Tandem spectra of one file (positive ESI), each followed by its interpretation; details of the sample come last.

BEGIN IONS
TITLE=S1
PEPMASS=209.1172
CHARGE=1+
79.0547 3 C6H7+
81.0703 3 C6H9+
83.0498 15 C5H7O+
84.9602 3
93.0705 8 C7H9+
95.0495 3 C6H7O+
95.0863 5 C7H11+
97.0653 7 C6H9O+
105.0700 3 C8H9+
107.0495 6 C7H7O+
107.0860 9 C8H11+
109.0291 7 C6H5O2+
109.1017 6 C8H13+
111.0445 32 C6H7O2+ (C6H10O lost)
111.0807 2 C7H11O+ (C5H6O2 lost)
121.1015 10 C9H13+ (C3H4O3 lost)
123.0805 3 C8H11O+ (C4H6O2 lost)
125.0600 17 C7H9O2+ (C5H8O lost)
127.0750 2 C7H11O2+ (C5H6O lost)
135.0443 5 C8H7O2+ (C4H10O lost)
135.0802 4 C9H11O+ (C3H6O2 lost)
135.1170 7 C10H15+ (C2H2O3 lost)
137.0960 3 C9H13O+ (C3H4O2 lost)
139.0393 5 C7H7O3+ (C5H10 lost)
145.1013 7 C11H13+ (CH2O2 + H2O lost)
149.0963 25 C10H13O+ (C2H4O2 lost)
149.1325 4
153.0547 28 C8H9O3+ (C4H8 lost)
153.0912 2 C9H13O2+ (C3H4O lost)
163.1119 16 C11H15O+ (CH2O2 lost)
163.1481 3
181.1223 24 C11H17O2+ (CO lost)
191.1067 22 C12H15O2+ (H2O lost)
191.1434 5
193.0853 4
209.1171 100 C12H17O3+ precursor
END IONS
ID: Composition C12H17O3+; not identified further. It comes off at 10.0 min.

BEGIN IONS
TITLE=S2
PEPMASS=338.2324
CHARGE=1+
81.0705 8 C6H9+
83.0862 6 C6H11+
85.1017 6 C6H13+
89.0603 23
91.0549 9 C7H7+
95.0861 7 C7H11+
105.0704 5 C8H9+
109.1015 8 C8H13+
121.1014 6 C9H13+
123.1171 5 C9H15+
133.0862 9
135.0809 4 C9H11O+
147.1171 8 C11H15+
159.1178 6 C12H15+
181.0497 15 C9H9O4+
187.1122 4
191.1075 4 C12H15O2+
195.1231 11
197.1333 5
204.1028 6
209.1174 27 C12H17O3+
219.1021 6
222.1131 10 C12H16NO3+
237.1123 100 C13H17O4+
250.1074 20
275.2009 6 C18H27O2+ (CH5NO2 lost)
289.1787 5
293.1749 30 C17H25O4+ (C2H7N lost)
303.1952 10
303.2312 5
321.1345 5
321.1714 7
321.2066 9 C19H29O4+ (NH3 lost)
321.2638 7
END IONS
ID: Composition C19H32NO4+; not identified further. It comes off at 10.1 min.

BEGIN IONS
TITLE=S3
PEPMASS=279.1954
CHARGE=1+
81.0706 8 C6H9+
93.0705 6 C7H9+
95.0499 4 C6H7O+
95.0861 9 C7H11+
105.0341 5 C7H5O+
107.0860 7 C8H11+
109.0651 3 C7H9O+
109.1015 8 C8H13+
119.0859 4 C9H11+
121.1013 10 C9H13+
123.0803 4 C8H11O+
123.1173 4 C9H15+
131.0860 4 C10H11+
133.1016 5 C10H13+
135.0808 4 C9H11O+
135.1170 5 C10H15+
137.0966 3 C9H13O+
145.1009 6 C11H13+
147.1174 4 C11H15+
149.0235 8
149.0964 8 C10H13O+
159.1169 5 C12H15+
161.1329 3 C12H17+
163.1117 13 C11H15O+
173.1327 4 C13H17+
191.1072 9 C12H15O2+ (C5H12O lost)
205.1590 5 C14H21O+ (C3H6O2 lost)
219.0571 11
219.1395 3 C14H19O2+ (C3H8O lost)
219.1745 50 C15H23O+ (C2H4O2 lost)
223.1321 9
233.1326 3
247.1702 5 C16H23O2+ (CH4O lost)
261.1849 8 C17H25O2+ (H2O lost)
261.2224 5
279.1964 100 C17H27O3+ precursor
END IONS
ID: Composition C17H27O3+; not identified further. It comes off at 10.1 min.

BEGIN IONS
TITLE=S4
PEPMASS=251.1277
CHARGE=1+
149.0235 100 C8H5O3+
149.0963 7 C10H13O+
163.1118 7 C11H15O+ (C3H4O3 lost)
177.0548 14 C10H9O3+ (C4H10O lost)
177.0907 5 C11H13O2+ (C3H6O2 lost)
191.1066 8 C12H15O2+ (C2H4O2 lost)
219.1016 9 C13H15O3+ (CH4O lost)
233.1534 5
END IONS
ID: Ion C14H19O4+, likely [M+H]+ of C14H18O4; structure open. Class: Benzene and substituted derivatives. It comes off at 10.1 min.

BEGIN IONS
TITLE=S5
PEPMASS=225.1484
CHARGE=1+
79.0549 5 C6H7+
81.0705 22 C6H9+
85.0654 12 C5H9O+
109.0652 37 C7H9O+
111.0808 8 C7H11O+
127.0756 24 C7H11O2+ (C6H10O lost)
155.0704 100 C8H11O3+ (C5H10 lost)
225.1471 7 C13H21O3+ precursor
END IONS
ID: Composition C13H21O3+; not identified further. It comes off at 10.0 min.

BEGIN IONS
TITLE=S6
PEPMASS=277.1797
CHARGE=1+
89.0603 4
147.0441 72 C9H7O2+
165.0548 100 C9H9O3+
203.1068 21 C13H15O2+ (C4H10O lost)
221.1173 52 C13H17O3+ (C4H8 lost)
259.1693 6 C17H23O2+ (H2O lost)
277.1798 4 C17H25O3+ precursor
END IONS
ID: Composition C17H25O3+; not identified further. It comes off at 10.0 min.

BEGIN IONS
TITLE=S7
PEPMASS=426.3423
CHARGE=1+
85.1018 19 C6H13+
89.0603 100 C4H9O2+
95.0862 5 C7H11+
109.1018 5 C8H13+
123.0807 5 C8H11O+
133.0861 57 C6H13O3+
177.1124 17 C8H17O4+
215.2008 9 C13H27O2+
259.2276 5
283.1751 20
409.3160 25
END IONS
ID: Ion C21H48NO7+, likely [M+NH4]+ of C21H44O7; structure open. It comes off at 10.0 min.
Chance of each structure for C21H44O7 [M+NH4]+: CCCCCCCCCOCCOCCOCCOCCOCCOCCO 0.49; none of these 0.51

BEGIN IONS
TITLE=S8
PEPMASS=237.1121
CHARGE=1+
83.0497 8 C5H7O+
107.0495 4 C7H7O+
109.0287 5 C6H5O2+
111.0444 39 C6H7O2+
111.0807 11 C7H11O+
125.0235 7 C6H5O3+
125.0599 12 C7H9O2+
135.0442 10 C8H7O2+
139.0390 5 C7H7O3+ (C6H10O lost)
153.0547 43 C8H9O3+ (C5H8O lost)
163.0389 12 C9H7O3+ (C4H10O lost)
163.1117 6 C11H15O+ (C2H2O3 lost)
181.0495 69 C9H9O4+ (C4H8 lost)
181.1222 11 C11H17O2+ (C2O2 lost)
191.1066 23 C12H15O2+ (CH2O2 lost)
195.1016 17 C11H15O3+ (C2H2O lost)
209.1173 100 C12H17O3+ (CO lost)
219.1016 14 C13H15O3+ (H2O lost)
237.1120 67 C13H17O4+ precursor
END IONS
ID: Composition C13H17O4+; not identified further. It comes off at 10.0 min.

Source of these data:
Source given for the study: environmental samples
MS platform: Q Exactive
Preparation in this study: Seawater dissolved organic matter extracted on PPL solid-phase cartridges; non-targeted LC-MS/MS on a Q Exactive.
Extract: PPL solid-phase extraction
Material: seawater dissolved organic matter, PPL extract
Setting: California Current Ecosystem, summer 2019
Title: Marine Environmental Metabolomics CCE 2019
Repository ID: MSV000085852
